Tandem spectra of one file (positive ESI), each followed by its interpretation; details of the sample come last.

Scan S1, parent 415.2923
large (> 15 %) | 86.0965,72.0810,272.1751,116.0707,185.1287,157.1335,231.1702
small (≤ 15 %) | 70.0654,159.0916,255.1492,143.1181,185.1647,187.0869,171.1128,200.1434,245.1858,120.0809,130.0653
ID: Fragments: 86.0965 C5H12N+, 72.0810 C4H10N+. C20H39N4O5+; most likely C20H38N4O5 as [M+H]+. No structure assigned. Class: Polypeptides. Estimated probability 0.94. Elutes at 155 s.

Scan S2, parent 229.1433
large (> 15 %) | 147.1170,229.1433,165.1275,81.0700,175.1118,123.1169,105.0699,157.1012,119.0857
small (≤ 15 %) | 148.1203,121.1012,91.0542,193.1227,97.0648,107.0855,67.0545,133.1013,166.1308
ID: Fragment formulas: 175.1118 C12H15O+, 165.1275 C11H17O+, 147.1170 C11H15+, 123.1169 C9H15+, 105.0699 C8H9+, 81.0700 C6H9+. Composition C12H21O4+; not identified further. Estimated probability 1.00. Elutes at 174 s.

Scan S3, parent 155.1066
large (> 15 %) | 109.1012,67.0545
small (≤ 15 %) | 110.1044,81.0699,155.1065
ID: Fragment formulas: 109.1012 C8H13+, 67.0545 C5H7+. C9H15O2+; most likely C9H14O2 as [M+H]+. No structure assigned. Estimated probability 0.94. Elutes at 165 s.
Structure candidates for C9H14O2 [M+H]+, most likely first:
  43% 2-nonen-4-olide, CCCCCC1C=CC(=O)O1
  5% 2-butan-2-yl-2,3-dihydropyran-6-one, CCC(C)C1CC=CC(=O)O1
  3% 2-butyl-3-methyl-2H-furan-5-one, CCCCC1OC(=O)C=C1C
  49% none of these

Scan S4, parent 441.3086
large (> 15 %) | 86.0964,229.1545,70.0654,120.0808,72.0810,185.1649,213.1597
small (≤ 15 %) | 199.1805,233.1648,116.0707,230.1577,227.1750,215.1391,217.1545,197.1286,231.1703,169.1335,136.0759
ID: Peaks explained: 229.1545 C11H21N2O3+, 86.0964 C5H12N+, 70.0654 C4H8N+. C22H41N4O5+; most likely C22H40N4O5 as [M+H]+. No structure assigned. Estimated probability 0.97. Elutes at 157 s.

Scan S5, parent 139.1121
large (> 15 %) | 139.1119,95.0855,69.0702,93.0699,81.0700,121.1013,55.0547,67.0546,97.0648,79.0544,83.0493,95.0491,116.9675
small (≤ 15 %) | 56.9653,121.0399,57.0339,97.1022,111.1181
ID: Composition C9H15O+; not identified further. Estimated probability 1.00. Elutes at 172 s.

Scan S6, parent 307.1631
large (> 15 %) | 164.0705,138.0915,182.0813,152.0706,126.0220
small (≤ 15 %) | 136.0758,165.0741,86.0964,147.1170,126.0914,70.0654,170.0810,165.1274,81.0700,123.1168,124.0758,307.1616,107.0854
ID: Fragments: 182.0813 C9H12NO3+, 164.0705 C9H10NO2+, 138.0915 C8H12NO+. Composition C16H23N2O4+; not identified further. Estimated probability 0.99. Elutes at 153 s.

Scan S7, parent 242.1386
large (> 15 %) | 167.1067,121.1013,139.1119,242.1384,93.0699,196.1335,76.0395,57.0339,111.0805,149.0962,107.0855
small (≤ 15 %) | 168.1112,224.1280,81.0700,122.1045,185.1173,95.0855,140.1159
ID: Assigned ions: 196.1335 C11H18NO2+, 167.1067 C10H15O2+, 139.1119 C9H15O+, 121.1013 C9H13+, 93.0699 C7H9+, 76.0395 C2H6NO2+. Composition C12H20NO4+; not identified further. Class: Carboxylic acids and derivatives. Estimated probability 1.00. Elutes at 150 s.

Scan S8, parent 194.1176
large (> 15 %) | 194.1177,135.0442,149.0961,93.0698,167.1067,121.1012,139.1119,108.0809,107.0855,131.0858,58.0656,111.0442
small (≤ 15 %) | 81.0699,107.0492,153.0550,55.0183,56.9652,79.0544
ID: Fragment formulas: 149.0961 C10H13O+, 135.0442 C8H7O2+, 93.0698 C7H9+. Composition C11H16NO2+; not identified further. Estimated probability 0.98. Elutes at 158 s.

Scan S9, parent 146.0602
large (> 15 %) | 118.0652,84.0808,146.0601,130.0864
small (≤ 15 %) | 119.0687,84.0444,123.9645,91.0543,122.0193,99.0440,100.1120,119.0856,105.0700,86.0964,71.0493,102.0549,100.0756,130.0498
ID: Fragments: 118.0652 C8H8N+, 91.0543 C7H7+. Composition C9H8NO+; not identified further. Estimated probability 0.98. Elutes at 161 s.

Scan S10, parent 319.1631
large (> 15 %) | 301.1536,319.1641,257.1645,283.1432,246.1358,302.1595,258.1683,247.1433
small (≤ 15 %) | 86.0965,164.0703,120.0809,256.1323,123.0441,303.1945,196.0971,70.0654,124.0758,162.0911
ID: Assigned ions: 301.1536 C17H21N2O3+, 283.1432 C17H19N2O2+, 257.1645 C16H21N2O+. C17H23N2O4+; most likely C17H22N2O4 as [M+H]+. No structure assigned. Estimated probability 0.91. Elutes at 159 s.

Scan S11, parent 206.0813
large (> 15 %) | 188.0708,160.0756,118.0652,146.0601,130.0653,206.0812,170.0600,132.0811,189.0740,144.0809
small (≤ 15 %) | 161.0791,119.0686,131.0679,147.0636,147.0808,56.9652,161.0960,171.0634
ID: Peaks explained: 188.0708 C11H10NO2+, 160.0756 C10H10NO+. [M+H]+ of Indolelactic acid (C11H11NO3); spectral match. C(O)(Cc1c[nH]c2ccccc12)C(=O)O Stereochemistry is not determined. Compound class: Organoheterocyclic compounds / Indoles and derivatives. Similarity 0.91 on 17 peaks. Elutes at 150 s.

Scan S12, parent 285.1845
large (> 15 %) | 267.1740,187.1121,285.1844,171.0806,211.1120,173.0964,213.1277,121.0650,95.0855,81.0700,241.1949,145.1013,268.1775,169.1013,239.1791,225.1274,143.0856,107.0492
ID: Main product ions: 267.1740 C19H23O+, 213.1277 C15H17O+, 211.1120 C15H15O+, 187.1121 C13H15O+, 173.0964 C12H13O+, 171.0806 C12H11O+. The ion is best explained as C19H25O2+. Elutes at 171 s.

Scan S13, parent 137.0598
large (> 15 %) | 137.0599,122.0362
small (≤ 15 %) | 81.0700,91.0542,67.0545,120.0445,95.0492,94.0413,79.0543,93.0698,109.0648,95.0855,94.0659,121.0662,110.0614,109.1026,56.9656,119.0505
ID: Assigned ions: 91.0542 C7H7+, 81.0700 C6H9+. Composition C8H9O2+; not identified further. Estimated probability 0.98. Elutes at 147 s.

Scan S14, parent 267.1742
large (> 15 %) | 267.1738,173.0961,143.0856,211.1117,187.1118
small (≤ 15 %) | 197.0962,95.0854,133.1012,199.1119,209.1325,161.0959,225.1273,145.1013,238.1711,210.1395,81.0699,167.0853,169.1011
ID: Fragment formulas: 211.1117 C15H15O+, 197.0962 C14H13O+, 187.1118 C13H15O+, 173.0961 C12H13O+, 143.0856 C11H11+, 95.0854 C7H11+. Composition C19H23O+; not identified further. Estimated probability 0.99. Elutes at 168 s.

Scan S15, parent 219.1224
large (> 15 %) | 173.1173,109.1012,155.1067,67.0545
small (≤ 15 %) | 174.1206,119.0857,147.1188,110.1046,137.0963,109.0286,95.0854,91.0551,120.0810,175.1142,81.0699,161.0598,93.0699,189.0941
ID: Fragments: 173.1173 C9H17O3+, 109.1012 C8H13+. C10H19O5+; most likely C10H18O5 as [M+H]+. No structure assigned. Estimated probability 0.96. Elutes at 154 s.
Structure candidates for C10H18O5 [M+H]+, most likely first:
  44% 2-Hydroxydecanedioic acid, O=C(O)CCCCCCCC(O)C(=O)O
  56% none of these

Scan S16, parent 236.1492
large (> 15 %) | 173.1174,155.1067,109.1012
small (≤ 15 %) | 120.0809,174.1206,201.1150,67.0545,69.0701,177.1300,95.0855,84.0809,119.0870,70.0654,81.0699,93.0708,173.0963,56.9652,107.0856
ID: Peaks explained: 173.1174 C9H17O3+, 155.1067 C9H15O2+. C10H22NO5+; most likely C10H18O5 as [M+NH4]+. No structure assigned. Estimated probability 0.97. Elutes at 154 s.
Structure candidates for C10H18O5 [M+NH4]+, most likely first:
  24% 2-Hydroxydecanedioic acid, O=C(O)CCCCCCCC(O)C(=O)O
  76% none of these

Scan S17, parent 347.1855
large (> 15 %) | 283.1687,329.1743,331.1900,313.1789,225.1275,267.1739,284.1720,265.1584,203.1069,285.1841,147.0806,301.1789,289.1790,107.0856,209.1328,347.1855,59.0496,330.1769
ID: Fragment formulas: 329.1743 C20H25O4+, 283.1687 C19H23O2+, 267.1739 C19H23O+, 265.1584 C19H21O+, 225.1275 C16H17O+, 203.1069 C13H15O2+. Composition C20H27O5+; not identified further. Estimated probability 1.00. Elutes at 173 s.

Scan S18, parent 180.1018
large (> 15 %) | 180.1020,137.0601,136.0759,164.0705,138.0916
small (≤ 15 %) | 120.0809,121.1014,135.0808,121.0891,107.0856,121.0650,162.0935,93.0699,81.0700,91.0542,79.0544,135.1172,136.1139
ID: Peaks explained: 164.0705 C9H10NO2+, 138.0916 C8H12NO+, 137.0601 C8H9O2+, 136.0759 C8H10NO+. Composition C10H14NO2+; not identified further. Estimated probability 0.99. Elutes at 173 s.

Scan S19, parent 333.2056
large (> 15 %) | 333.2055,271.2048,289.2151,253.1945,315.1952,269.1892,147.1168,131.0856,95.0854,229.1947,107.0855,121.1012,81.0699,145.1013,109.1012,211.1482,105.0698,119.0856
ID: Composition C20H29O4+; not identified further. Estimated probability 1.00. Elutes at 167 s.

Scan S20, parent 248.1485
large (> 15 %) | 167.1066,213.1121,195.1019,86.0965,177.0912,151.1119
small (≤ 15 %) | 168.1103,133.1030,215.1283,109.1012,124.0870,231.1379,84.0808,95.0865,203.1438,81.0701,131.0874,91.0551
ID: Peaks explained: 213.1121 C11H17O4+, 195.1019 C11H15O3+, 167.1066 C10H15O2+. Composition C11H22NO5+; not identified further. Estimated probability 1.00. Elutes at 161 s.

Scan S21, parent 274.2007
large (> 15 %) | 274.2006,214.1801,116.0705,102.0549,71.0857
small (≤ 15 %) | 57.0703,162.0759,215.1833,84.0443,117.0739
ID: Fragment formulas: 214.1801 C12H24NO2+, 116.0705 C5H10NO2+, 102.0549 C4H8NO2+, 71.0857 C5H11+. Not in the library, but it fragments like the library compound (CCCCCCCCNC(CC(=O)O)C(=O)O) offset by +28.0313 = +C2H4. (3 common, 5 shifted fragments) So [M+H]+ of C14H27NO4. The formula is firmer than the structure. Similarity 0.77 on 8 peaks. Elutes at 165 s.

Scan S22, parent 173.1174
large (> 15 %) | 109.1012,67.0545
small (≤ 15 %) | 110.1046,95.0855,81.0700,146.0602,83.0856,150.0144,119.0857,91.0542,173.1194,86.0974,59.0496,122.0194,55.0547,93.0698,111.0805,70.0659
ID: Peaks explained: 109.1012 C8H13+, 95.0855 C7H11+, 81.0700 C6H9+, 67.0545 C5H7+. Composition C9H17O3+; not identified further. Possibly formed in the source. Estimated probability 1.00. Elutes at 154 s.

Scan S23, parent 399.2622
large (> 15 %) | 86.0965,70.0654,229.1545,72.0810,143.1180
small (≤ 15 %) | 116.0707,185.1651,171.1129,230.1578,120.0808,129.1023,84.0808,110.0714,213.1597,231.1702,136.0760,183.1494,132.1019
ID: Fragment formulas: 229.1545 C11H21N2O3+, 86.0965 C5H12N+, 70.0654 C4H8N+. C19H35N4O5+; most likely C19H34N4O5 as [M+H]+. No structure assigned. Class: Polypeptides. Estimated probability 0.98. Elutes at 150 s.
Structure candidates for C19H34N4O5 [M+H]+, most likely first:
  7% CCC(C)C(NC(=O)CN)C(=O)NC(C(=O)N1CCCC1C(=O)O)C(C)CC (in silico)
  6% CCC(C)C(NC(=O)CN)C(=O)NC(CC(C)C)C(=O)N1CCCC1C(=O)O (in silico)
  87% none of these

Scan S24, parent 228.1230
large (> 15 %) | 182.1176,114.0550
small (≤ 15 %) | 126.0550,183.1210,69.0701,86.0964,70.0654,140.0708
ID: Assigned ions: 182.1176 C10H16NO2+, 126.0550 C6H8NO2+, 114.0550 C5H8NO2+. C11H18NO4+; most likely C11H17NO4 as [M+H]+. No structure assigned. Class: Carboxylic acids and derivatives. Estimated probability 0.98. Elutes at 169 s.
Structure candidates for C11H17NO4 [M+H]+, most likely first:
  15% 2-(2,6-dioxopiperidin-1-yl)-4-methylpentanoic acid, CC(C)CC(C(=O)O)N1C(=O)CCCC1=O
  14% 2-(2,6-dioxopiperidin-1-yl)-3-methylpentanoic acid, CCC(C)C(C(=O)O)N1C(=O)CCCC1=O
  8% 2-(2,6-dioxopiperidin-1-yl)hexanoic acid, CCCCC(C(=O)O)N1C(=O)CCCC1=O
  63% none of these

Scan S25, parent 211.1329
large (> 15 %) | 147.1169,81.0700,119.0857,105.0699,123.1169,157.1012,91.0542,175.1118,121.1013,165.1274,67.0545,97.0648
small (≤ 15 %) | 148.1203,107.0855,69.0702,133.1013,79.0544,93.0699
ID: Composition C12H19O3+; not identified further. Possibly formed in the source. Estimated probability 1.00. Elutes at 174 s.

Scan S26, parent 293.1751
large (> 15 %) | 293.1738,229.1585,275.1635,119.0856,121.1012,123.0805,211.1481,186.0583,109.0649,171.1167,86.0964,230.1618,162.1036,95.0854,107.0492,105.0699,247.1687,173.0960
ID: Fragment formulas: 275.1635 C17H23O3+, 229.1585 C16H21O+, 211.1481 C16H19+, 123.0805 C8H11O+, 121.1012 C9H13+, 119.0856 C9H11+. C17H25O4+ fits the precursor and fragments; [M+H]+ of C17H24O4. Structure not assigned. Elutes at 164 s.

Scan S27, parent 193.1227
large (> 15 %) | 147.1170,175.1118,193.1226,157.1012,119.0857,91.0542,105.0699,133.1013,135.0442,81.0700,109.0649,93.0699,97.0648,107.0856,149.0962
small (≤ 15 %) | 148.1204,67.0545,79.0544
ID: Fragment formulas: 175.1118 C12H15O+, 157.1012 C12H13+, 147.1170 C11H15+. Composition C12H17O2+; not identified further. Possibly formed in the source. Estimated probability 1.00. Elutes at 173 s.

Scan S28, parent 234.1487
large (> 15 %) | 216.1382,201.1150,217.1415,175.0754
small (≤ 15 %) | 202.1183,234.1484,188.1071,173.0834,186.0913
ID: Main product ions: 216.1382 C14H18NO+, 188.1071 C12H14NO+, 175.0754 C11H11O2+. Composition C14H20NO2+; not identified further. Class: Indoles and derivatives. Estimated probability 1.00. Elutes at 163 s.

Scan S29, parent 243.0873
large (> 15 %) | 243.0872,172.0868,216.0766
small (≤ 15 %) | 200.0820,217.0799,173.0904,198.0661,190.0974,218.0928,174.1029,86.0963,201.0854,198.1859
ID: Peaks explained: 216.0766 C11H10N3O2+, 200.0820 C11H10N3O+, 172.0868 C10H10N3+. lumichrome, C12H10N4O2, [M+H]+, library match (level 2). SMILES Cc1cc2nc3[nH]c(=O)[nH]c(=O)c3nc2cc1C. (Organoheterocyclic compounds > Pteridines and derivatives). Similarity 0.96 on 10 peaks. Elutes at 168 s.

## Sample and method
Organism or sample type: Mus musculus
Acquired on: Q-Exactive
Preparation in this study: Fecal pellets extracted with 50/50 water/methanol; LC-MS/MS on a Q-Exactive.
Run details: setting: In chamber; extract: 50/50 water/methanol; time: collection 15; genotype: LDLR knockout; dose: 8 weeks; material: feces; medium: high-fat diet; treatment: intermittent hypoxia (IHH); cage: 2; latitude and longitude as deposited: 32.84 N, 117.26 W
Title: Mouse Fecal Metabolites
